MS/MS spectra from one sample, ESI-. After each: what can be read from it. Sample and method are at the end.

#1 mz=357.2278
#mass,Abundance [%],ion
57.0348,29,C3H5O-
59.0139,100,C2H3O2-
87.0088,56,C3H3O3-
302.7695,23,
What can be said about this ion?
The ion is C19H33O6-. RT = 11.5 min Collision energy 30.

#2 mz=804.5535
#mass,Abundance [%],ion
168.0430,7,C4H11NO4P-
241.2172,35,C15H29O2-
253.2170,25,C16H29O2-
257.2274,10,C19H29-
267.2328,12,C17H31O2-
269.2487,25,C17H33O2-
281.2485,100,C18H33O2-
295.2638,28,C19H35O2-
301.2171,42,C20H29O2-
730.5397,32,
Annotation?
Ion C46H79NO8P-, likely [M-H]- of C46H80NO8P; structure open. RT = 11.6 min Collision energy 30.

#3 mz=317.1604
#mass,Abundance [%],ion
57.0346,22,C3H5O-
59.0139,100,C2H3O2-
87.0088,45,C3H3O3-
95.1323,17,
99.0453,56,C5H7O2-
113.0617,20,C6H9O2-
257.1430,23,
317.1597,48,C15H25O7- precursor
Best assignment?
The ion is C15H25O7-. RT = 11.6 min Collision energy 30.

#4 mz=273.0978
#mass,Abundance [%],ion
57.0347,31,C3H5O-
59.0140,100,C2H3O2-
65.9900,17,
73.0293,30,C3H5O2-
87.0089,58,C3H3O3-
109.1098,19,
169.0877,20,C9H13O3-
213.0772,80,C10H13O5-
273.0974,44,C12H17O7- precursor
What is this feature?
The ion is C12H17O7-. RT = 11.6 min Collision energy 30.

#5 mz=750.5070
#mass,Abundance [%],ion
130.8445,12,
205.1266,11,
257.2278,30,C19H29-
269.2481,87,C17H33O2-
283.2649,21,C18H35O2-
287.2038,16,
301.2173,100,C20H29O2-
496.0408,10,
What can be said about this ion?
Ion formula probably C42H73NO8P-. RT = 11.6 min Collision energy 30.

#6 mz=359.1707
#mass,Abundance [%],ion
59.0137,100,C2H3O2-
87.0088,14,C3H3O3-
87.0457,12,C4H7O2-
137.8691,12,
Identity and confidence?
The ion is C17H27O8-. RT = 11.6 min Collision energy 30.

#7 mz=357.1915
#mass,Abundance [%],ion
59.0138,100,C2H3O2-
87.0086,33,C3H3O3-
206.1377,22,
357.1870,46,
What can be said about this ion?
The ion is C18H29O7-. RT = 11.6 min Collision energy 30.

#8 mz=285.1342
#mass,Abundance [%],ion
53.9489,24,
59.0139,100,C2H3O2-
87.0086,29,C3H3O3-
133.0712,23,
267.1973,38,
Annotation?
The ion is C14H21O6-. RT = 11.6 min Collision energy 30.

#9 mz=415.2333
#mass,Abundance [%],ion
52.0213,13,
58.0205,12,
58.0418,15,
59.0138,100,C2H3O2-
87.0086,20,C3H3O3-
117.1580,11,
143.0714,15,C7H11O3-
234.1849,12,
415.2336,23,C21H35O8- precursor
Annotation?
The ion is C21H35O8-. RT = 11.6 min Collision energy 30.

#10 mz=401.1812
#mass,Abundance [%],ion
59.0136,100,C2H3O2-
87.0090,24,C3H3O3-
113.0612,22,C6H9O2-
146.9259,19,
169.0481,16,
251.1765,18,
262.7499,17,
Best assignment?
The ion is C19H29O9-. RT = 11.6 min Collision energy 30.

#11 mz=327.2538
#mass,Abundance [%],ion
57.0343,29,C3H5O-
59.0138,63,C2H3O2-
106.1093,24,
113.0612,29,C6H9O2-
231.2448,23,
327.2558,100,C19H35O4- precursor
Identity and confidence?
The ion is C19H35O4-. RT = 11.6 min Collision energy 30.

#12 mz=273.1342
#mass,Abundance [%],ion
59.0138,100,C2H3O2-
87.0090,58,C3H3O3-
113.0620,20,
169.0863,22,C9H13O3-
213.0772,78,C10H13O5-
213.1022,18,
228.2805,18,
273.1355,90,C13H21O6- precursor
Annotation?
The ion is C13H21O6-. RT = 11.6 min Collision energy 30.

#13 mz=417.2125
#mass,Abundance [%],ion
57.0346,13,C3H5O-
59.0138,100,C2H3O2-
113.0607,13,C6H9O2-
171.1599,11,
403.2292,11,
Annotation?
The ion is C20H33O9-. RT = 11.6 min Collision energy 30.

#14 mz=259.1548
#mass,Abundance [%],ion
59.0139,51,C2H3O2-
87.0086,100,C3H3O3-
99.0452,16,C5H7O2-
111.0813,18,C7H11O-
113.0607,15,C6H9O2-
143.0719,19,C7H11O3-
259.1556,49,C13H23O5- precursor
Which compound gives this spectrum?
The ion is C13H23O5-. RT = 11.6 min Collision energy 30.

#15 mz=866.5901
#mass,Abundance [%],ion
204.8159,9,
281.2495,16,C18H33O2-
283.2638,100,C18H35O2-
289.2182,100,C19H29O2-
295.2653,61,
301.2184,30,
303.2338,38,C20H31O2-
618.1234,9,
648.6439,11,C46H82N-
792.5593,39,
Annotation?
[M+CH3COO]- of PC 38:5, C46H82NO8P (rule-based lipid annotation). Only the total of carbons and double bonds is known. RT = 11.6 min Collision energy 30.

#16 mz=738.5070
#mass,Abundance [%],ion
140.0114,6,C2H7NO4P-
196.0384,4,C5H11NO5P-
255.2330,52,C16H31O2-
259.2440,9,C19H31-
275.2018,32,C18H27O2-
283.2648,16,C18H35O2-
303.2329,100,C20H31O2-
304.2374,8,
452.2789,8,C21H43NO7P-
738.5115,9,C41H73NO8P- precursor
What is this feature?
Head-group and chain ions give phosphatidylethanolamine: PE 16:0_20:4, C41H74NO8P, [M-H]-. Chain lengths come from the fragments; sn-positions and double-bond positions are open. RT = 11.6 min Collision energy 30.

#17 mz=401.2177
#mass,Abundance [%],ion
59.0139,100,C2H3O2-
97.0662,19,C6H9O-
105.9379,21,
350.7959,19,
Best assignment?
The ion is C20H33O8-. RT = 11.6 min Collision energy 30.

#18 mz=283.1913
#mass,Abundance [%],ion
57.0345,33,C3H5O-
83.0499,37,C5H7O-
99.0452,28,C5H7O2-
155.9496,28,
239.2024,38,C15H27O2-
273.1351,24,
283.1942,100,C16H27O4- precursor
Best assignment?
The ion is C16H27O4-. RT = 11.6 min Collision energy 30.

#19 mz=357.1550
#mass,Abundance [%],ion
57.0345,28,C3H5O-
59.0138,100,C2H3O2-
87.0089,53,C3H3O3-
113.0618,29,
143.0711,33,C7H11O3-
295.2734,28,
Annotation?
The ion is C17H25O8-. RT = 11.6 min Collision energy 30.

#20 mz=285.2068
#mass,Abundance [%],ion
59.0139,76,C2H3O2-
78.8793,20,
87.0083,27,C3H3O3-
267.1954,35,
285.2077,100,C16H29O4- precursor
Best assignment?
The ion is C16H29O4-. RT = 11.6 min Collision energy 30.

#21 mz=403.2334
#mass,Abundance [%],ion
59.0139,100,C2H3O2-
66.0864,19,
97.0658,37,C6H9O-
99.0456,32,C5H7O2-
109.9239,18,
113.0615,27,C6H9O2-
204.0261,21,
Which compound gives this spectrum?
The ion is C20H35O8-. RT = 11.6 min Collision energy 30.

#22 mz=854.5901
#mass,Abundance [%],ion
168.0430,8,C4H11NO4P-
269.2485,72,C17H33O2-
277.2172,41,C18H29O2-
291.2330,12,C19H31O2-
295.2642,91,C19H35O2-
303.2329,100,C20H31O2-
305.2485,10,C20H33O2-
494.3257,6,C24H49NO7P-
780.5551,52,C44H79NO8P-
781.5583,8,
Best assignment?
PC 37:4, C45H82NO8P, [M+CH3COO]-; phosphatidylcholine by its class-specific fragments. Only the total of carbons and double bonds is known. RT = 11.6 min Collision energy 30.

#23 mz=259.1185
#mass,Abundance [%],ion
57.0348,15,C3H5O-
59.0137,48,C2H3O2-
62.9179,12,
86.9494,9,
87.0086,84,C3H3O3-
99.0456,10,C5H7O2-
143.0714,13,C7H11O3-
176.9555,10,
205.9792,10,
259.1193,100,C12H19O6- precursor
Annotation?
The ion is C12H19O6-. RT = 11.6 min Collision energy 30.

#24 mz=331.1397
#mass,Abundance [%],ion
59.0139,100,C2H3O2-
60.0600,7,
87.0089,8,C3H3O3-
97.0662,7,C6H9O-
100.9604,7,
111.8876,8,
115.1017,7,
271.1217,13,
What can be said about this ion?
The ion is C15H23O8-. RT = 11.6 min Collision energy 30.

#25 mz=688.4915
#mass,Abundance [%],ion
196.0370,9,C5H11NO5P-
239.2042,12,
253.2169,100,C16H29O2-
255.2337,33,C16H31O2-
267.2326,26,C17H31O2-
390.2538,8,
688.4930,19,C37H71NO8P- precursor
What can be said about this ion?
phosphatidylethanolamine; PE 16:0_16:1; C37H72NO8P; [M-H]-. Double-bond positions are not determined. RT = 11.6 min Collision energy 30.

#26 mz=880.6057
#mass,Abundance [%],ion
168.0426,8,C4H11NO4P-
227.2438,3,
295.2641,60,C19H35O2-
296.2688,4,
303.2329,100,C20H31O2-
303.2749,6,
304.2366,7,
520.3421,4,C26H51NO7P-
806.5795,26,
807.5714,3,
What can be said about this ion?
Ion formula probably C49H87NO10P-. RT = 11.6 min Collision energy 30.

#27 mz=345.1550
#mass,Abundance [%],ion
59.0138,100,C2H3O2-
87.0086,25,C3H3O3-
97.0656,22,C6H9O-
99.0453,18,C5H7O2-
113.0601,24,C6H9O2-
161.1461,16,
What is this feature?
The ion is C16H25O8-. RT = 11.6 min Collision energy 30.

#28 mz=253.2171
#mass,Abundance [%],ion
57.0346,10,C3H5O-
142.1291,12,
151.0775,12,
209.1552,85,C13H21O2-
253.2175,100,C16H29O2- precursor
Best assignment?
The ion is C16H29O2-. May be an in-source fragment. RT = 11.6 min Collision energy 30.

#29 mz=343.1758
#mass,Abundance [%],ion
51.0204,19,
56.0765,18,
59.0138,100,C2H3O2-
87.0091,20,C3H3O3-
113.0614,22,C6H9O2-
114.0650,17,
234.7863,20,
Best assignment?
The ion is C17H27O7-. RT = 11.6 min Collision energy 30.

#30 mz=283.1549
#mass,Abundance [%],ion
57.0345,91,C3H5O-
83.0501,100,C5H7O-
99.0451,95,C5H7O2-
110.8947,56,
239.1654,60,C14H23O3-
239.2030,76,
283.1562,80,C15H23O5- precursor
What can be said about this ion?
The ion is C15H23O5-. RT = 11.6 min Collision energy 30.

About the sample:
Mass spectrometer: Thermo Orbitrap ID-X Tribrid
Sample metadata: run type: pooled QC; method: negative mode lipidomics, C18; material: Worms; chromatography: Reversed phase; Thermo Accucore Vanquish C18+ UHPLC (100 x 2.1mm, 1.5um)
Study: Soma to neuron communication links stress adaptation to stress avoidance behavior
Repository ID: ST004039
